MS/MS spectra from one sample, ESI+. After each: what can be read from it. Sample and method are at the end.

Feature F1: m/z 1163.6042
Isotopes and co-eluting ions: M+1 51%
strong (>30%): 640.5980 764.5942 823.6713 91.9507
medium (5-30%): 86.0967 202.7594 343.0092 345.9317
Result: No confident match or formula. Retention 15.9 min. Collision energy 27.5.

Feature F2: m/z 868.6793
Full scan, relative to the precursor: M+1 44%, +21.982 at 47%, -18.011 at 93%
strong (>30%): 184.0739 [C5H15NO4P+]
medium (5-30%): 91.9503 627.5952 [C39H79O5+] 751.5839 [C48H80O4P+] 86.0968 [C5H12N+] 523.1747 475.5751 115.8613
weak (<5%): 276.0450 589.1544 190.8757 551.9946 223.2527 327.3898 181.8141 66.9968
Result: [M+H]+ of PC 42:3, C50H94NO8P (rule-based lipid annotation). Retention 15.3 min. Collision energy 27.5.

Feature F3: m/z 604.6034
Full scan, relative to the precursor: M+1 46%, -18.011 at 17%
strong (>30%): 264.2695 [C18H34N+]
medium (5-30%): 282.2800 [C18H36NO+] 252.2691 [C17H34N+]
Result: [M+H-H2O]+ of Cer 18:1;O2/22:0, C40H79NO3 (rule-based lipid annotation). Double-bond positions are not determined. Retention 15.4 min. Collision energy 27.5.

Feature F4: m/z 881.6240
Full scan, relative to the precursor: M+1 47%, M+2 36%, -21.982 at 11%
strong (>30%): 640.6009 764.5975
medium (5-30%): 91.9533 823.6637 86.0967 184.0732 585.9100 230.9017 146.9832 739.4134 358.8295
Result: No confident match or formula. Retention 16.0 min. Collision energy 27.5.

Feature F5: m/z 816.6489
strong (>30%): 184.0740 [C5H15NO4P+]
medium (5-30%): 185.0777
weak (<5%): 186.0786 86.0966
Result: Ion C46H91NO8P+, likely [M+H]+ of C46H90NO8P; structure open. Class: Glycerophospholipids. Confidence 1.00. Retention 15.6 min. Collision energy 27.5.

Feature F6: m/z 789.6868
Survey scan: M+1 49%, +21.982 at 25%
strong (>30%): 184.0739 [C5H15NO4P+]
weak (<5%): 86.0965
Result: Fragments are those of a sphingomyelin. Mass fits SM 40:0;O2, C45H93N2O6P, as [M+H]+. Only the total of carbons and double bonds is known. Retention 15.8 min. Collision energy 27.5.

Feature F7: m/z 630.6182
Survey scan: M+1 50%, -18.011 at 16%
strong (>30%): 264.2694 [C18H34N+]
medium (5-30%): 282.2798 [C18H36NO+] 252.2693 [C17H34N+]
Result: ceramide; Cer 18:1;O2/24:1; C42H81NO3; [M+H-H2O]+. Double-bond positions are not determined. Retention 15.2 min. Collision energy 27.5.

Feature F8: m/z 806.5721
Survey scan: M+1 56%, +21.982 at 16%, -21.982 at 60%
strong (>30%): 184.0738 [C5H15NO4P+]
medium (5-30%): 91.9484 91.9542
weak (<5%): 113.8977 86.0963 [C5H12N+] 58.0365
Result: Lipid: PC 38:6 (C46H80NO8P, [M+H]+). Retention 15.7 min. Collision energy 27.5.

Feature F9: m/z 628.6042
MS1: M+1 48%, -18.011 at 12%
strong (>30%): 262.2538 [C18H32N+] 264.2696 [C18H34N+]
medium (5-30%): 282.2805 [C18H36NO+] 280.2660 [C18H34NO+] 252.2701 [C17H34N+] 91.9519 250.2535 [C17H32N+] 165.8033 121.1138 131.1635
weak (<5%): 50.9277
Result: Lipid: Cer 42:3;O2 (C42H79NO3, [M+H-H2O]+). Only the total of carbons and double bonds is known. Retention 15.3 min. Collision energy 27.5.

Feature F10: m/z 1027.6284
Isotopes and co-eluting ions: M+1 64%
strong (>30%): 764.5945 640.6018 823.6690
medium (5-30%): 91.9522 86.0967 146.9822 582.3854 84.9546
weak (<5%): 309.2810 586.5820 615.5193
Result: Unassigned. Retention 16.0 min. Collision energy 27.5.

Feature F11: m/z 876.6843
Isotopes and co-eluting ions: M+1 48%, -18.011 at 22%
strong (>30%): 184.0737 [C5H15NO4P+]
medium (5-30%): 91.9487 86.0967 [C5H12N+] 91.9546 146.9821 407.0479 780.8572 577.5098 172.0652
weak (<5%): 535.3051 108.9038 67.9439
Result: Ion C52H95NO7P+, likely [M+H]+ of C52H94NO7P; structure open. Class: Glycerophospholipids. Confidence 0.91. Retention 15.5 min. Collision energy 27.5.

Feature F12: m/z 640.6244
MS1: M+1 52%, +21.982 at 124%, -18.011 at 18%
strong (>30%): 60.0448 [C2H6NO+] 622.6136 [C40H80NO3+] 282.2796 [C18H36NO+] 264.2685 [C18H34N+] 300.2911 [C18H38NO2+]
medium (5-30%): 318.3007 [C18H40NO3+] 91.9494 604.6052 [C40H78NO2+] 340.3591 [C22H46NO+] 265.2545 [C18H33O+] 91.9548 109.1026 [C8H13+] 97.1015 [C7H13+] 71.0853 [C5H11+] 484.3020 57.0702 [C4H9+] 128.1013 89.0136
Result: Ion C40H82NO4+, likely [M+H]+ of C40H81NO4; structure open. Class: Sphingolipids. Confidence 0.96. Retention 15.9 min. Collision energy 27.5.

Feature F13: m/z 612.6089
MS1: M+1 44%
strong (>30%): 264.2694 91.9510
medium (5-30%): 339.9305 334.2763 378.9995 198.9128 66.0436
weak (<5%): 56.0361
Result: Unassigned. Retention 15.3 min. Collision energy 27.5.

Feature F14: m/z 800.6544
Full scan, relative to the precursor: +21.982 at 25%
strong (>30%): 184.0738 [C5H15NO4P+]
medium (5-30%): 91.9499
Result: [M+H]+ of PC O-38:2, C46H90NO7P (rule-based lipid annotation). Only the total of carbons and double bonds is known. Retention 15.9 min. Collision energy 27.5.

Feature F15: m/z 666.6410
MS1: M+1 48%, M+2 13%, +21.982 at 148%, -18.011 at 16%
strong (>30%): 60.0448 [C2H6NO+] 300.2903 [C18H38NO2+] 282.2801 [C18H36NO+] 648.6288 [C42H82NO3+] 264.2695 [C18H34N+]
medium (5-30%): 91.9491 318.3008 [C18H40NO3+] 630.6224 [C42H80NO2+] 265.2520 [C18H33O+] 91.9552 264.9515 179.0194 114.8931 78.0601
Result: Ion C42H84NO4+, likely [M+H]+ of C42H83NO4; structure open. Class: Sphingolipids. Confidence 0.97. Retention 15.7 min. Collision energy 27.5.

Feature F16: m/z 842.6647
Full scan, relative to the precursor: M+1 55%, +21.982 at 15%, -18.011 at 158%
strong (>30%): 184.0739 [C5H15NO4P+]
medium (5-30%): 91.9512
weak (<5%): 86.0967 [C5H12N+]
Result: Lipid: PC 40:2 (C48H92NO8P, [M+H]+). Sum composition; the individual chains are not resolved. Retention 15.3 min. Collision energy 27.5.

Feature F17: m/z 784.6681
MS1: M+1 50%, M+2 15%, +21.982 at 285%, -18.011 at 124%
strong (>30%): 264.2693 [C18H34N+] 184.0740
medium (5-30%): 91.9515 252.2693 [C17H34N+] 282.2799 [C18H36NO+]
weak (<5%): 441.3375 669.0922 284.3081 455.1327 330.3500 138.8438 57.0705
Result: Fragments are those of a hexosylceramide. Mass fits HexCer 18:1;O2/22:0, C46H89NO8, as [M+H]+. Double-bond positions are not determined. Retention 15.5 min. Collision energy 27.5.

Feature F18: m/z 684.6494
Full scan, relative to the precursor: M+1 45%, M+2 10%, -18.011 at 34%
strong (>30%): 60.0448 [C2H6NO+] 282.2798 [C18H36NO+] 91.9502 666.6400 [C42H84NO4+] 300.2916 [C18H38NO2+] 264.2701 [C18H34N+]
medium (5-30%): 265.2526 [C18H33O+] 474.4259 182.8716 111.9425 84.0708
Result: Ion C42H86NO5+, likely [M+H]+ of C42H85NO5; structure open. Class: Sphingolipids. Confidence 0.95. Retention 16.0 min. Collision energy 27.5.

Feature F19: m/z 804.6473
strong (>30%): 184.0740 [C5H15NO4P+]
medium (5-30%): 185.0776 186.0786
weak (<5%): 86.0966 [C5H12N+]
Result: Ion C45H91NO8P+, likely [M+H]+ of C45H90NO8P; structure open. Class: Glycerophospholipids. Confidence 0.97. Retention 16.0 min. Collision energy 27.5.

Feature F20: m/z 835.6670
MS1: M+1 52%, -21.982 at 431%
strong (>30%): 652.6022 776.5955 [C44H84NNaO6P+]
medium (5-30%): 86.0967 [C5H12N+] 146.9823 [C2H5NaO4P+]
weak (<5%): 835.6694 [C47H93N2NaO6P+ precursor] 184.0741
Result: [M+Na]+ of SM 42:2;O2, C47H93N2O6P. Confidence 0.96. Retention 15.6 min. Collision energy 27.5.

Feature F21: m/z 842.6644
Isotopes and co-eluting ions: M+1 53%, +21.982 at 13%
strong (>30%): 184.0739 [C5H15NO4P+]
weak (<5%): 86.0965
Result: Ion C48H93NO8P+, likely [M+H]+ of C48H92NO8P; structure open. Class: Glycerophospholipids. Confidence 0.99. Retention 15.7 min. Collision energy 27.5.

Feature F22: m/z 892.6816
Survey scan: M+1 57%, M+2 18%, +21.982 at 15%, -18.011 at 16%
strong (>30%): 184.0739 [C5H15NO4P+]
medium (5-30%): 91.9488 86.0967 [C5H12N+]
weak (<5%): 91.9548
Result: [M+H]+ of PC 44:5, C52H94NO8P (rule-based lipid annotation). Only the total of carbons and double bonds is known. Retention 15.4 min. Collision energy 27.5.

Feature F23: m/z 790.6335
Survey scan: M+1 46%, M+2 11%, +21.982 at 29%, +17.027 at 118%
strong (>30%): 184.0740 [C5H15NO4P+]
medium (5-30%): 91.9521
weak (<5%): 86.0965
Result: PC 36:0, C44H88NO8P, [M+H]+; phosphatidylcholine by its class-specific fragments. Retention 15.6 min. Collision energy 27.5.

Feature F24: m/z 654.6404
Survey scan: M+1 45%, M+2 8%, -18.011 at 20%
strong (>30%): 60.0448 [C2H6NO+] 91.9524 636.6302 [C41H82NO3+] 282.2809 [C18H36NO+] 300.2903 [C18H38NO2+] 264.2682 [C18H34N+]
medium (5-30%): 265.2524 [C18H33O+] 466.3673 62.0807
Result: Ion C41H84NO4+, likely [M+H]+ of C41H83NO4; structure open. Class: Sphingolipids. Confidence 0.99. Retention 15.5 min. Collision energy 27.5.

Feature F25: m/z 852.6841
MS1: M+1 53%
strong (>30%): 184.0739 [C5H15NO4P+]
medium (5-30%): 91.9528
weak (<5%): 86.0970 [C5H12N+]
Result: [M+H]+ of PC O-42:4, C50H94NO7P (rule-based lipid annotation). Sum composition; the individual chains are not resolved. Retention 15.5 min. Collision energy 27.5.

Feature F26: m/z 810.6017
strong (>30%): 184.0739 [C5H15NO4P+] 627.5916 [C39H79O5+]
medium (5-30%): 146.9822 86.0967 [C5H12N+] 751.5829 264.2691 [C18H34N+] 626.5844
weak (<5%): 91.9492 91.9552
Result: Ion C46H85NO8P+, likely [M+H]+ of C46H84NO8P; structure open. Confidence 0.96. Retention 15.4 min. Collision energy 27.5.

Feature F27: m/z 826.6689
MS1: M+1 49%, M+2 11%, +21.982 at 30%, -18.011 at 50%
strong (>30%): 184.0739 [C5H15NO4P+]
weak (<5%): 86.0967 [C5H12N+] 91.9499
Result: [M+H]+ of PC O-40:3, C48H92NO7P (rule-based lipid annotation). Only the total of carbons and double bonds is known. Retention 15.5 min. Collision energy 27.5.

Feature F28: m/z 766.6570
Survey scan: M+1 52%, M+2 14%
strong (>30%): 264.2694 [C18H34N+]
medium (5-30%): 252.2693 [C17H34N+] 282.2800 [C18H36NO+]
Result: Ion C46H88NO7+, likely [M+H-H2O]+ of C46H89NO8; structure open. Class: Sphingolipids. Confidence 0.99. Retention 15.4 min. Collision energy 27.5.

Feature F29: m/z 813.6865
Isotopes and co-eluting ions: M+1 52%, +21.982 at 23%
strong (>30%): 184.0740 [C5H15NO4P+]
weak (<5%): 86.0966
Result: Ion C47H94N2O6P+, likely [M+H]+ of C47H93N2O6P; structure open. Confidence 0.99. Retention 15.7 min. Collision energy 27.5.

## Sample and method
Source: Mus musculus
MS platform: Thermo Q Exactive Orbitrap
Sample metadata: treatment: dimethyl fumarate; medium: control diet; material: blood plasma; sample source: Plasma; chromatography: Reversed phase; Thermo Acclaim C30 (150 x 2.1mm,3um); diet: ctrl
Title: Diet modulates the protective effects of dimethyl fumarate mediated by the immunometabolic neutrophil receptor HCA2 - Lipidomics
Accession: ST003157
